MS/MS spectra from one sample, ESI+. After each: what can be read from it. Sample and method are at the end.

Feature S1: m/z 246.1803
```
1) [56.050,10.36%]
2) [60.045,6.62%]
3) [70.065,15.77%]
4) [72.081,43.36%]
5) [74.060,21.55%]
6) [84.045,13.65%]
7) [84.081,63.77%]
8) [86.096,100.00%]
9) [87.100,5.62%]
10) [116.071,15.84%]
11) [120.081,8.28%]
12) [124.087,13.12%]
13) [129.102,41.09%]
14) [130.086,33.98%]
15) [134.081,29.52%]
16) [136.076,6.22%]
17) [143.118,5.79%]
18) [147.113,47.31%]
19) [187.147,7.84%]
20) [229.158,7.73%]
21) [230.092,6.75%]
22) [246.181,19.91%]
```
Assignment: Likely formula C11H23N3O3 ([M+H]+, ion C11H24N3O3+). Retention 1.5 min.
Ranked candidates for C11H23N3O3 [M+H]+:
Valyllysine, CC(C)C(N)C(=O)NC(CCCCN)C(=O)O, p=34%
Lysylvaline, CC(C)C(NC(=O)C(N)CCCCN)C(=O)O, p=6%
something else, p=60%
Peaks:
56.050 = C3H6N+
60.045 = C2H6NO+
70.065 = C4H8N+
72.081 = C4H10N+
74.060 = C3H8NO+
84.045 = C4H6NO+
84.081 = C5H10N+
86.096 = C5H12N+
116.071 = C5H10NO2+
120.081 = C8H10N+
124.087 = C6H10N3+
129.102 = C6H13N2O+
130.086 = C6H12NO2+
134.081 = C5H12NO3+
136.076 = C8H10NO+
143.118 = C7H15N2O+
147.113 = C6H15N2O2+ (loss of C5H9NO)
246.181 = C11H24N3O3+ (precursor)

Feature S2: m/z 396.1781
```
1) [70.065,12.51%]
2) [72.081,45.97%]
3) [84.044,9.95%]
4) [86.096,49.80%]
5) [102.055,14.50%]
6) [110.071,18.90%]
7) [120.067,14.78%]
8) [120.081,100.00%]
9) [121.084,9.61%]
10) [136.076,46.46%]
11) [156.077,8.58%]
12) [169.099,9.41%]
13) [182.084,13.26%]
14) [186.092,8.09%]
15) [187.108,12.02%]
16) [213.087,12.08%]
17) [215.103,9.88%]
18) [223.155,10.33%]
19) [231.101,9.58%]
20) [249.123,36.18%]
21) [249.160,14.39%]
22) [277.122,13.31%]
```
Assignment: Likely formula C18H25N3O7 ([M+H]+, ion C18H26N3O7+). Retention 1.3 min.
Ranked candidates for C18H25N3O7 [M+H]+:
Val-Asp-Tyr, CC(C)C(N)C(=O)NC(CC(=O)O)C(=O)NC(Cc1ccc(O)cc1)C(=O)O, p=49%
something else, p=51%
Peaks:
70.065 = C4H8N+
72.081 = C4H10N+
84.044 = C4H6NO+
86.096 = C5H12N+
102.055 = C4H8NO2+
110.071 = C5H8N3+
120.067 = C7H8N2+•
120.081 = C8H10N+
136.076 = C8H10NO+
156.077 = C6H10N3O2+
182.084 = C12H10N2+•
186.092 = C12H12NO+
187.108 = C8H15N2O3+
213.087 = C9H13N2O4+
215.103 = C9H15N2O4+
231.101 = C14H15O3+
249.123 = C13H17N2O3+
249.160 = C14H21N2O2+
277.122 = C17H15N3O+•

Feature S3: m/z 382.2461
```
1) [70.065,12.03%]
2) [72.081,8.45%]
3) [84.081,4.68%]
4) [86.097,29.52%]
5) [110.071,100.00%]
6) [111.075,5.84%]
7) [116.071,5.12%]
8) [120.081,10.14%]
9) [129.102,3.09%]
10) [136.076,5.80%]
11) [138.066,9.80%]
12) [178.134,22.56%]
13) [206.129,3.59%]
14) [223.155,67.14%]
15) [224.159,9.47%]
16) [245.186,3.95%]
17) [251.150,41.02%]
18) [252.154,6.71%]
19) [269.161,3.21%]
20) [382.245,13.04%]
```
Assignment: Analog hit: Histidinyl-Leucine | CC(C)CC(NC(=O)C(N)Cc1c[nH]cn1)C(=O)O | [M+H]+ | delta +113.0841 | +C6H11NO. 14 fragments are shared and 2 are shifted. Ion C18H32N5O4+, neutral C18H31N5O4. Reads as a leucine or isoleucine residue added. The link is tentative. Retention 2.3 min.
Peaks:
70.065 = C4H8N+
72.081 = C4H10N+
84.081 = C5H10N+
86.097 = C5H12N+
110.071 = C5H8N3+
116.071 = C5H10NO2+
120.081 = C8H10N+
129.102 = C6H13N2O+
136.076 = C8H10NO+
138.066 = C6H8N3O+
178.134 = C10H16N3+
206.129 = C11H16N3O+
223.155 = C11H19N4O+
251.150 = C12H19N4O2+
269.161 = C12H21N4O3+
382.245 = C18H32N5O4+ (precursor)

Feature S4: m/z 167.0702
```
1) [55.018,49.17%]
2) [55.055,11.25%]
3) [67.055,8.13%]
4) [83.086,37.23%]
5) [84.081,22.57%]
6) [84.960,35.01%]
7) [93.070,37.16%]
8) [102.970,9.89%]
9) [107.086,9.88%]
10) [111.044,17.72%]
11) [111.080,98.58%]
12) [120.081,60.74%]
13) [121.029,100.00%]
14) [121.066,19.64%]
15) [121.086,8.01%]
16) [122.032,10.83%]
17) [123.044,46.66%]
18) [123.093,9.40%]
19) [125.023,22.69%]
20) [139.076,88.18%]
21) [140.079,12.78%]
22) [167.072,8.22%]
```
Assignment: Formula only (level 4): ion C9H11O3+; adduct uncertain. Retention 1.7 min.
Peaks:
55.018 = C3H3O+
55.055 = C4H7+
67.055 = C5H7+
83.086 = C6H11+ (loss of C3O3)
93.070 = C7H9+ (loss of C2H2O3)
111.044 = C6H7O2+ (loss of C3H4O)
111.080 = C7H11O+ (loss of C2O2)
121.029 = C7H5O2+ (loss of C2H6O)
123.044 = C7H7O2+ (loss of C2H4O)
125.023 = C6H5O3+ (loss of C3H6)
139.076 = C8H11O2+ (loss of CO)
167.072 = C9H11O3+ (precursor)

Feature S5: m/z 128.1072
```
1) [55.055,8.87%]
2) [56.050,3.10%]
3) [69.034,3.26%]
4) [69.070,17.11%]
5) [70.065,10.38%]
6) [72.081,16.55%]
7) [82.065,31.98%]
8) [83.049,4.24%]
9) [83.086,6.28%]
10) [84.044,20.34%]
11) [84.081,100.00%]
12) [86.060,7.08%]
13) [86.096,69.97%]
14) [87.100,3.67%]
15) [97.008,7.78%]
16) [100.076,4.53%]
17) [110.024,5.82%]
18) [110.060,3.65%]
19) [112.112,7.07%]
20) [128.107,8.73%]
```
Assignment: Composition C7H14NO+; not identified further. Retention 2.0 min.
Peaks:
55.055 = C4H7+ (loss of C3H7NO)
69.070 = C5H9+ (loss of C2H5NO)
70.065 = C4H8N+ (loss of C3H6O)
72.081 = C4H10N+ (loss of C3H4O)
82.065 = C5H8N+ (loss of C2H6O)
83.049 = C5H7O+ (loss of C2H7N)
83.086 = C6H11+ (loss of CH3NO)
84.044 = C4H6NO+ (loss of C3H8)
84.081 = C5H10N+ (loss of C2H4O)
86.060 = C4H8NO+ (loss of C3H6)
86.096 = C5H12N+ (loss of C2H2O)
100.076 = C5H10NO+ (loss of C2H4)
128.107 = C7H14NO+ (precursor)

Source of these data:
Sample origin: Mus musculus
MS platform: Q-Exactive
Study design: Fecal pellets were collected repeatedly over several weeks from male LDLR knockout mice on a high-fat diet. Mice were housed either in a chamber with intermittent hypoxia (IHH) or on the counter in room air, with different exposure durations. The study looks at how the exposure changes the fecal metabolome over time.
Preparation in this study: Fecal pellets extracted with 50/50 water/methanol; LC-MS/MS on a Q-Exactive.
Setting: In chamber
Time: collection 13
Dose: 8 weeks
Extract: 50/50 water/methanol
Genotype: LDLR knockout
Treatment: intermittent hypoxia (IHH)
Medium: high-fat diet
Cage: 2
Material: feces
Latitude and longitude as deposited: 32.84 N, 117.26 W
Dataset: Mouse Fecal Metabolites
Tags: Mouse, Fecal, Feces
